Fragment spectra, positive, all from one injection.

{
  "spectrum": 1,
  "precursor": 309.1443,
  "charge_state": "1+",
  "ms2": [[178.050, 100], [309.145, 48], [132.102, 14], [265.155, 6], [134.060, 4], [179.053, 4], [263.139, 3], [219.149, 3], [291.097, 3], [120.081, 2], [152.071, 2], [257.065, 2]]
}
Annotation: C15H21N2O5+; most likely C15H20N2O5 as [M+H]+. No structure assigned. Likely class: Carboxylic acids and derivatives. Estimated probability 0.96. Eluted at 77 s.
Fragment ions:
- 132.102 C6H14NO2+
- 134.060 C8H8NO+
- 178.050 C9H8NO3+
- 265.155 C14H21N2O3+ (CO2 lost)
- 309.145 precursor

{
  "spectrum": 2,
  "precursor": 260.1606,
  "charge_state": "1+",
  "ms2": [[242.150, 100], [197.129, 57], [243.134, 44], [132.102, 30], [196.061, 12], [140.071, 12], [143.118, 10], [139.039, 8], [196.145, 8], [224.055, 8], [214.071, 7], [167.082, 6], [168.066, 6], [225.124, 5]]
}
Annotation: C11H22N3O4+; most likely C11H21N3O4 as [M+H]+. No structure assigned. Estimated probability 0.93. Eluted at 37 s.
Fragment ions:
- 132.102 C6H14NO2+
- 139.039 C7H7O3+
- 140.071 C7H10NO2+
- 143.118 C7H15N2O+
- 167.082 C8H11N2O2+ (C3H11NO2 lost)
- 168.066 C8H10NO3+ (C3H12N2O lost)
- 196.145 C10H18N3O+ (CH2O2 + H2O lost)
- 197.129 C10H17N2O2+ (CH5NO2 lost)
- 225.124 C11H17N2O3+ (H2O + NH3 lost)
- 242.150 C11H20N3O3+ (H2O lost)
- 243.134 C11H19N2O4+ (NH3 lost)
Chance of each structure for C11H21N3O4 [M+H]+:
- Gln-Ile, CCC(C)C(NC(=O)C(N)CCC(N)=O)C(=O)O 5%
- Gln-Leu, CC(C)CC(NC(=O)C(N)CCC(N)=O)C(=O)O 5%
- other 90%

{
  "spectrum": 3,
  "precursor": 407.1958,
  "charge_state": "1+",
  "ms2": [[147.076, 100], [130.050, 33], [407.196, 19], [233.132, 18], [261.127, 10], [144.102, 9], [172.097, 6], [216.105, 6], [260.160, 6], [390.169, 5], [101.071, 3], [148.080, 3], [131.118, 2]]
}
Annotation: C16H31N4O6S+; most likely C16H30N4O6S as [M+H]+. No structure assigned. Estimated probability 0.97. Eluted at 75 s.
Fragment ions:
- 130.050 C5H8NO3+
- 144.102 C7H14NO2+
- 147.076 C5H11N2O3+
- 172.097 C8H14NO3+
- 216.105 C10H18NO2S+
- 233.132 C10H21N2O2S+
- 260.160 C11H22N3O4+
- 261.127 C11H21N2O3S+
- 390.169 C16H28N3O6S+ (NH3 lost)
- 407.196 precursor

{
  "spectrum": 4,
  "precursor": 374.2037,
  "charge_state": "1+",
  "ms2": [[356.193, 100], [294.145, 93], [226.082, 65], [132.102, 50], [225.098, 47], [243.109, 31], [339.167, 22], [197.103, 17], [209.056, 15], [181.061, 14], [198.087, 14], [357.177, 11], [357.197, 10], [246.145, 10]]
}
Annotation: C15H28N5O6+; most likely C15H27N5O6 as [M+H]+. No structure assigned. Estimated probability 1.00. Eluted at 42 s.
Fragment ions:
- 132.102 C6H14NO2+
- 181.061 C8H9N2O3+
- 197.103 C8H13N4O2+
- 198.087 C8H12N3O3+
- 225.098 C9H13N4O3+
- 226.082 C9H12N3O4+
- 243.109 C9H15N4O4+
- 246.145 C10H20N3O4+
- 294.145 C14H20N3O4+ (CH8N2O2 lost)
- 339.167 C15H23N4O5+ (H2O + NH3 lost)
- 356.193 C15H26N5O5+ (H2O lost)
- 357.177 C15H25N4O6+ (NH3 lost)
Chance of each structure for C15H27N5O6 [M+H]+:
- Gln-Asn-Leu, CC(C)CC(NC(=O)C(CC(N)=O)NC(=O)C(N)CCC(N)=O)C(=O)O 8%
- Gln-Asn-Ile, CCC(C)C(NC(=O)C(CC(N)=O)NC(=O)C(N)CCC(N)=O)C(=O)O 6%
- other 86%

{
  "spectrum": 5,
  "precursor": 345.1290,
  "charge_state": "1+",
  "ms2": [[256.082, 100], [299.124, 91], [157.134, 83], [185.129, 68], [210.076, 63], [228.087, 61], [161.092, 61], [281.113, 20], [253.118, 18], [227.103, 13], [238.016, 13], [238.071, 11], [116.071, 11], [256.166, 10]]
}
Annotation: C14H21N2O8+; most likely C14H20N2O8 as [M+H]+. No structure assigned. Estimated probability 0.94. Eluted at 53 s.
Fragment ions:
- 116.071 C5H10NO2+
- 157.134 C8H17N2O+
- 161.092 C6H13N2O3+
- 185.129 C9H17N2O2+
- 210.076 C10H12NO4+
- 227.103 C10H15N2O4+
- 228.087 C10H14NO5+
- 238.071 C11H12NO5+
- 253.118 C12H17N2O4+ (C2H4O4 lost)
- 256.082 C11H14NO6+ (C3H7NO2 lost)
- 281.113 C13H17N2O5+ (CH2O2 + H2O lost)
- 299.124 C13H19N2O6+ (CH2O2 lost)

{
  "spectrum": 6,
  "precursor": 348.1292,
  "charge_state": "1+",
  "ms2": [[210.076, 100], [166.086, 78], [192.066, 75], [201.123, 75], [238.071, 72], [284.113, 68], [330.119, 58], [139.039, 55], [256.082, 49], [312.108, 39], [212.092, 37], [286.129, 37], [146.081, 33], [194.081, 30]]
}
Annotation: The ion is C14H22NO9+. Estimated probability 1.00. Eluted at 45 s.
Fragment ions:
- 139.039 C7H7O3+
- 146.081 C6H12NO3+
- 166.086 C9H12NO2+
- 194.081 C10H12NO3+
- 210.076 C10H12NO4+
- 212.092 C10H14NO4+
- 238.071 C11H12NO5+
- 256.082 C11H14NO6+ (C3H8O3 lost)
- 284.113 C13H18NO6+ (CH2O2 + H2O lost)
- 286.129 C13H20NO6+ (CH2O3 lost)
- 312.108 C14H18NO7+ (2 H2O lost)
- 330.119 C14H20NO8+ (H2O lost)

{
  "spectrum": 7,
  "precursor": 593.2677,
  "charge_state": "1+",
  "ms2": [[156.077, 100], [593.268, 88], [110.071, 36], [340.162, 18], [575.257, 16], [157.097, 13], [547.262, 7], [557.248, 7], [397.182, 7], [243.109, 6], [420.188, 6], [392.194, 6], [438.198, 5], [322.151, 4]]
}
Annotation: C25H37N8O9+; most likely C25H36N8O9 as [M+H]+. No structure assigned. Estimated probability 0.97. Eluted at 37 s.
Fragment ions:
- 110.071 C5H8N3+
- 156.077 C6H10N3O2+
- 157.097 C7H13N2O2+
- 243.109 C9H15N4O4+
- 392.194 C18H26N5O5+
- 397.182 C16H25N6O6+
- 420.188 C19H26N5O6+
- 438.198 C19H28N5O7+
- 547.262 C24H35N8O7+ (CH2O2 lost)
- 557.248 C25H33N8O7+ (2 H2O lost)
- 575.257 C25H35N8O8+ (H2O lost)
- 593.268 precursor

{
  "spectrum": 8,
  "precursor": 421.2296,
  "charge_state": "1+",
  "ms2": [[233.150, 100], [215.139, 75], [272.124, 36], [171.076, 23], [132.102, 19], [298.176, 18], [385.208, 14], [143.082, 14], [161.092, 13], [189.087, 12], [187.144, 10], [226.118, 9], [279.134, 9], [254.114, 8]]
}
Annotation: C17H33N4O8+; most likely C17H32N4O8 as [M+H]+. No structure assigned. Estimated probability 0.99. Eluted at 71 s.
Fragment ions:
- 132.102 C6H14NO2+
- 143.082 C6H11N2O2+
- 161.092 C6H13N2O3+
- 171.076 C7H11N2O3+
- 187.144 C9H19N2O2+
- 189.087 C7H13N2O4+
- 215.139 C10H19N2O3+
- 226.118 C10H16N3O3+
- 233.150 C10H21N2O4+
- 272.124 C11H18N3O5+
- 279.134 C14H19N2O4+
- 298.176 C14H24N3O4+
- 385.208 C17H29N4O6+ (2 H2O lost)
Chance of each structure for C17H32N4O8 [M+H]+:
- CC(C)CC(NC(=O)C(NC(=O)C(NC(=O)C(N)CO)C(C)O)C(C)O)C(=O)O (in silico) 11%
- CCC(C)C(NC(=O)C(NC(=O)C(NC(=O)C(N)CO)C(C)O)C(C)O)C(=O)O (in silico) 5%
- other 84%

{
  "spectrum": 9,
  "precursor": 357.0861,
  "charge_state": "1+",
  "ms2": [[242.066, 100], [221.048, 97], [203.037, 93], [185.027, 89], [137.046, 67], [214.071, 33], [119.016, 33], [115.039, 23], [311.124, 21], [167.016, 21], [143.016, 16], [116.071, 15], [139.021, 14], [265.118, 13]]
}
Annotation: C13H17N4O6S+; most likely C13H16N4O6S as [M+H]+. No structure assigned. Estimated probability 0.98. Eluted at 83 s.
Fragment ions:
- 115.039 C5H7O3+
- 116.071 C5H10NO2+
- 119.016 C4H7O2S+
- 137.046 C5H5N4O+
- 139.021 C7H7OS+
- 143.016 C6H7O2S+
- 167.016 C8H7O2S+
- 185.027 C8H9O3S+
- 203.037 C8H11O4S+
- 214.071 C9H12NO5+
- 221.048 C8H13O5S+
- 242.066 C10H12NO6+
- 265.118 C13H17N2O4+ (N2O2S lost)
Chance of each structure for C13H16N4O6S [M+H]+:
- O=C(O)CCSCC1OC(n2cnc3c(=O)[nH]cnc32)C(O)C1O (in silico) 24%
- other 76%

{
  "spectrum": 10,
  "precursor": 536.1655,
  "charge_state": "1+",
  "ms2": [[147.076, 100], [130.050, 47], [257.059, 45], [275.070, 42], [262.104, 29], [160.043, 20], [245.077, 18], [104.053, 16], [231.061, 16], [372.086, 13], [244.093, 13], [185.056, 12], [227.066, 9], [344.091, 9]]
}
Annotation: C19H30N5O11S+; most likely C19H29N5O11S as [M+H]+. No structure assigned. Estimated probability 0.98. Eluted at 45 s.
Fragment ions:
- 104.053 C4H10NS+
- 130.050 C5H8NO3+
- 147.076 C5H11N2O3+
- 160.043 C6H10NO2S+
- 185.056 C7H9N2O4+
- 227.066 C9H11N2O5+
- 231.061 C8H11N2O6+
- 244.093 C9H14N3O5+
- 245.077 C9H13N2O6+
- 262.104 C9H16N3O6+
- 344.091 C13H18N3O6S+
- 372.086 C14H18N3O7S+

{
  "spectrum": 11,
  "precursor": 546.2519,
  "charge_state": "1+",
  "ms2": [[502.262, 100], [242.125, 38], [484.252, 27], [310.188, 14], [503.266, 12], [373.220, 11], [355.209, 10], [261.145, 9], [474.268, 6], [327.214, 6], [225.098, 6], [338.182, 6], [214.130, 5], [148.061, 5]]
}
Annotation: No annotation. Eluted at 81 s.

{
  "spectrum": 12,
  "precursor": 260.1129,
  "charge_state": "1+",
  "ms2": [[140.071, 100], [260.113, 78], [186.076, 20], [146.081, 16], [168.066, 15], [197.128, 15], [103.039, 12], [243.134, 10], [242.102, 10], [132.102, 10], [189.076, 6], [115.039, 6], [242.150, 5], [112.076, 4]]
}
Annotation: The ion is C11H18NO6+. Estimated probability 1.00. Eluted at 44 s.
Fragment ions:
- 103.039 C4H7O3+
- 112.076 C6H10NO+
- 115.039 C5H7O3+
- 132.102 C6H14NO2+
- 140.071 C7H10NO2+
- 146.081 C6H12NO3+
- 168.066 C8H10NO3+ (C3H8O3 lost)
- 186.076 C8H12NO4+ (C3H6O2 lost)
- 189.076 C8H13O5+ (C3H5NO lost)
- 242.102 C11H16NO5+ (H2O lost)
- 260.113 precursor

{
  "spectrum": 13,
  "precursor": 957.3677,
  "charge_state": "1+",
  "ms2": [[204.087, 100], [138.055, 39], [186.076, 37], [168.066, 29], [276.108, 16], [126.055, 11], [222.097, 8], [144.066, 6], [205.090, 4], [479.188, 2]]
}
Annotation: The ion is C38H61N4O24+. Estimated probability 0.90. Eluted at 58 s.
Fragment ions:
- 126.055 C6H8NO2+
- 138.055 C7H8NO2+
- 144.066 C6H10NO3+
- 168.066 C8H10NO3+
- 186.076 C8H12NO4+
- 204.087 C8H14NO5+
- 222.097 C8H16NO6+
- 276.108 C11H18NO7+
Chance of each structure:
- CC(=O)NC1C(OC2C(CO)OC(OC3C(CO)OC(OC4C5COC(O5)C(NC(C)=O)C4OC(C)C(=O)O)C(NC(C)=O)C3O)C(NC(C)=O)C2OC(C)C(=O)O)OC(CO)C(O)C1O as [M+H]+ 27%
- opyranose, CC(=O)NC1C(OC2C(CO)OC(OC3C(CO)OC(OC4C(CO)OC(O)C(NC(C)=O)C4OC(C)C(=O)O)C(NC(C)=O)C3O)C(NC(C)=O)C2OC(C)C(=O)O)OC(CO)C(O)C1O as [M+H-H2O]+ 11%
- CC(=O)NC1C(O)OC(CO)C(OC2OC(CO)C(OC3OC(CO)C(OC4OC(CO)C(O)C(OC(C)C(=O)O)C4NC(C)=O)C(O)C3NC(C)=O)C(OC(C)C(=O)O)C2NC(C)=O)C1O as [M+H-H2O]+ 8%
- other 54%

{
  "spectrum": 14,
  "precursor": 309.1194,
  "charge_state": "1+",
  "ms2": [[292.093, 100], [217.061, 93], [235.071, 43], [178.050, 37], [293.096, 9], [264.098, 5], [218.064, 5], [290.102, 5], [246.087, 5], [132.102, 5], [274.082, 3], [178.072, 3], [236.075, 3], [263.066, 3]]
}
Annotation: Ion formula probably C13H17N4O5+. Estimated probability 0.71. Eluted at 82 s.
Fragment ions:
- 178.050 C9H8NO3+
- 217.061 C11H9N2O3+ (C2H8N2O2 lost)
- 235.071 C11H11N2O4+ (C2H6N2O lost)
- 246.087 C12H12N3O3+ (CH5NO2 lost)
- 264.098 C12H14N3O4+ (CH3NO lost)
- 292.093 C13H14N3O5+ (NH3 lost)

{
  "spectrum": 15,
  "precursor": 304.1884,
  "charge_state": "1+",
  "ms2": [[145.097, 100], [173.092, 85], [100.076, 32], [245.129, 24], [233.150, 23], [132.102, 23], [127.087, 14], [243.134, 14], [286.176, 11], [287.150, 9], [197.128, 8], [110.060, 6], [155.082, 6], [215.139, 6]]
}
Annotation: C13H26N3O5+; most likely C13H25N3O5 as [M+H]+. No structure assigned. Estimated probability 0.95. Eluted at 64 s.
Fragment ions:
- 100.076 C5H10NO+
- 110.060 C6H8NO+
- 127.087 C6H11N2O+
- 132.102 C6H14NO2+
- 145.097 C6H13N2O2+
- 155.082 C7H11N2O2+
- 173.092 C7H13N2O3+
- 197.128 C10H17N2O2+
- 215.139 C10H19N2O3+ (C3H7NO2 lost)
- 233.150 C10H21N2O4+ (C3H5NO lost)
- 243.134 C11H19N2O4+ (C2H7NO lost)
- 286.176 C13H24N3O4+ (H2O lost)
Chance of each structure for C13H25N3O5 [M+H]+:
- Ala-Thr-Leu, CC(C)CC(NC(=O)C(NC(=O)C(C)N)C(C)O)C(=O)O 10%
- Thr-Ala-Leu, CC(C)CC(NC(=O)C(C)NC(=O)C(N)C(C)O)C(=O)O 6%
- Ala-Thr-Ile, CCC(C)C(NC(=O)C(NC(=O)C(C)N)C(C)O)C(=O)O 4%
- other 80%

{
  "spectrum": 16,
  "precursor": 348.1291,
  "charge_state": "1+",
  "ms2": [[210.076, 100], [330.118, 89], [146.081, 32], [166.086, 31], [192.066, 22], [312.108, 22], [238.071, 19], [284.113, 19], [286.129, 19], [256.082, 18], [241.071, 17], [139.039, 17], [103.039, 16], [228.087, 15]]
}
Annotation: The ion is C14H22NO9+. Estimated probability 1.00. Eluted at 71 s.
Fragment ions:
- 103.039 C4H7O3+
- 139.039 C7H7O3+
- 146.081 C6H12NO3+
- 166.086 C9H12NO2+
- 210.076 C10H12NO4+
- 228.087 C10H14NO5+
- 238.071 C11H12NO5+
- 241.071 C11H13O6+
- 256.082 C11H14NO6+ (C3H8O3 lost)
- 284.113 C13H18NO6+ (CH2O2 + H2O lost)
- 286.129 C13H20NO6+ (CH2O3 lost)
- 312.108 C14H18NO7+ (2 H2O lost)
- 330.118 C14H20NO8+ (H2O lost)

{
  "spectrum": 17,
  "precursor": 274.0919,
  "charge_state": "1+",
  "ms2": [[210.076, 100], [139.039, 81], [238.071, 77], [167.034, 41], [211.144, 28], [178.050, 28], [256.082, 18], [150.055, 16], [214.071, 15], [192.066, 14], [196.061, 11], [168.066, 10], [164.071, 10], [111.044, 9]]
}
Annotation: C11H16NO7+; most likely C11H15NO7 as [M+H]+. No structure assigned. Likely class: Carboxylic acids and derivatives. Estimated probability 0.86. Eluted at 56 s.
Fragment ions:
- 111.044 C6H7O2+
- 139.039 C7H7O3+
- 150.055 C8H8NO2+
- 164.071 C9H10NO2+
- 167.034 C8H7O4+
- 168.066 C8H10NO3+
- 178.050 C9H8NO3+ (C2H8O4 lost)
- 192.066 C10H10NO3+ (CH6O4 lost)
- 196.061 C9H10NO4+ (C2H6O3 lost)
- 210.076 C10H12NO4+ (CH2O2 + H2O lost)
- 214.071 C9H12NO5+ (C2H4O2 lost)
- 238.071 C11H12NO5+ (2 H2O lost)
- 256.082 C11H14NO6+ (H2O lost)

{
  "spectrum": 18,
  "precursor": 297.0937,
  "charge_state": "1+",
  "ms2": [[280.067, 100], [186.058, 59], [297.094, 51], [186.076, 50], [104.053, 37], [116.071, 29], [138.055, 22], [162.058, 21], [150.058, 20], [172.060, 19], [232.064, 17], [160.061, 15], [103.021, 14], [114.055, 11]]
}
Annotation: C10H21N2O4S2+; most likely C10H20N2O4S2 as [M+H]+. No structure assigned. Estimated probability 0.98. Eluted at 47 s.
Fragment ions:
- 103.021 C4H7OS+
- 104.053 C4H10NS+
- 114.055 C5H8NO2+
- 116.071 C5H10NO2+
- 138.055 C7H8NO2+
- 150.058 C5H12NO2S+
- 160.061 C6H10NO4+
- 162.058 C6H12NO2S+
- 172.060 C7H10NO4+
- 186.058 C8H12NO2S+
- 186.076 C8H12NO4+
- 232.064 C9H14NO4S+ (CH7NS lost)
- 280.067 C10H18NO4S2+ (NH3 lost)
- 297.094 precursor

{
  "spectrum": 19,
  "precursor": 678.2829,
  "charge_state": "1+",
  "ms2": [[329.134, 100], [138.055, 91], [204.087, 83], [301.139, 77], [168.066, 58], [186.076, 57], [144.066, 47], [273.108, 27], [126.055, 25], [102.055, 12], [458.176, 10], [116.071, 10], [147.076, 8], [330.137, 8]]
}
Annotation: C27H44N5O15+; most likely C27H43N5O15 as [M+H]+. No structure assigned. Estimated probability 0.96. Eluted at 74 s.
Fragment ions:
- 102.055 C4H8NO2+
- 116.071 C5H10NO2+
- 126.055 C6H8NO2+
- 138.055 C7H8NO2+
- 144.066 C6H10NO3+
- 147.076 C5H11N2O3+
- 168.066 C8H10NO3+
- 186.076 C8H12NO4+
- 204.087 C8H14NO5+
- 273.108 C11H17N2O6+
- 301.139 C13H21N2O6+
- 329.134 C14H21N2O7+
- 458.176 C19H28N3O10+

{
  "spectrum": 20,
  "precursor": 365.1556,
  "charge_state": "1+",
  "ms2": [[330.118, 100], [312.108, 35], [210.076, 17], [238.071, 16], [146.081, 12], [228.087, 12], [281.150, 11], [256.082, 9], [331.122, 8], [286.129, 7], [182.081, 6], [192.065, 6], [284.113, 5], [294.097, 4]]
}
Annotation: C14H25N2O9+; most likely C14H21NO9 as [M+NH4]+. No structure assigned. Estimated probability 0.99. Eluted at 43 s.
Fragment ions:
- 146.081 C6H12NO3+
- 182.081 C9H12NO3+
- 192.065 C10H10NO3+
- 228.087 C10H14NO5+
- 238.071 C11H12NO5+
- 256.082 C11H14NO6+
- 284.113 C13H18NO6+ (CH7NO3 lost)
- 286.129 C13H20NO6+ (CH5NO3 lost)
- 312.108 C14H18NO7+ (2 H2O + NH3 lost)
- 330.118 C14H20NO8+ (H2O + NH3 lost)

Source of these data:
Organism or sample type: Streptomyces sp. BK042
MS platform: Q Exactive
Study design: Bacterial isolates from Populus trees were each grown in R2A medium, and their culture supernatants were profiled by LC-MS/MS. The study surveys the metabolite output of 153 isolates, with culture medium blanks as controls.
Material: culture supernatant
Strain: Streptomyces sp. BK042
Method: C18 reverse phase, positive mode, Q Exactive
Medium: R2A
Extract: methanol-water (1:1)
Data set: Populus trees 153 microbial isolates
Keywords: Populus tree, Plant-microbiome
Accession: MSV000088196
